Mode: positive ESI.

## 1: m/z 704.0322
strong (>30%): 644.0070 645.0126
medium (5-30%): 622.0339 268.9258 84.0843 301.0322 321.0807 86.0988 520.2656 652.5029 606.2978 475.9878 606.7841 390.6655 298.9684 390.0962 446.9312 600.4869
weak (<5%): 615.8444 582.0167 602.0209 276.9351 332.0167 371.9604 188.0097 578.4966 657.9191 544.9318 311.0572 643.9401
Formula only (level 4): ion C19H22F3NO22P+; adduct uncertain. Observed at 106 s.
Fragment ions: 188.0097 = C6H7NO4P+; 268.9258 = CHO16+; 644.0070 = C17H18F3NO20P+

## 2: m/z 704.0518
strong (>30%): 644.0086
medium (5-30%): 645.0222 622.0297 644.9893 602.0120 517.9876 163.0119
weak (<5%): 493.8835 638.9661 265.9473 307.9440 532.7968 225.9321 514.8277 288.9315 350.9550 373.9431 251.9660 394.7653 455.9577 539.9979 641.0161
Ion C19H22BrF3N9O12+; neutral C19H21BrF3N9O12, RDBE 12; structure open. Observed at 100 s.
Fragment ions: 645.0222 = C16H18BrF2N9O12+•

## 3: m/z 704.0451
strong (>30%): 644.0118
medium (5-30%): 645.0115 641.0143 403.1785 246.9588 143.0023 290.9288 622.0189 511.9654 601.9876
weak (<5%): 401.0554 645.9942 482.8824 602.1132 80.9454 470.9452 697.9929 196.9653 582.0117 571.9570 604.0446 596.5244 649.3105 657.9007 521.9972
Formula C20H22FN5O18S2 ([M+H]+), rings plus double bonds: 12. No structure assigned. Observed at 32 s.
Fragment ions: 482.8824 = C9H4FO18S2+; 641.0143 = C19H18FN4O16S2+; 644.0118 = C19H19FN3O17S2+; 645.9942 = C18H17FN3O18S2+

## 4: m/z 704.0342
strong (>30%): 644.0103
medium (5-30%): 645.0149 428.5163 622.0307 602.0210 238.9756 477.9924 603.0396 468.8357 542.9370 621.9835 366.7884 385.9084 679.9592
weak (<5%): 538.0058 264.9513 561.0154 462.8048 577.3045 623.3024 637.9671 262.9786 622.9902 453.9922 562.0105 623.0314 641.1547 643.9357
Level 4: C18H20F3N3O21S | [M+H]+. Observed at 40 s.
Fragment ions: 622.9902 = C17H14F3N2O18S+; 637.9671 = C16H11F3N3O19S+; 644.0103 = C16H17F3N3O19S+

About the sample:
Sample: blank or medium control
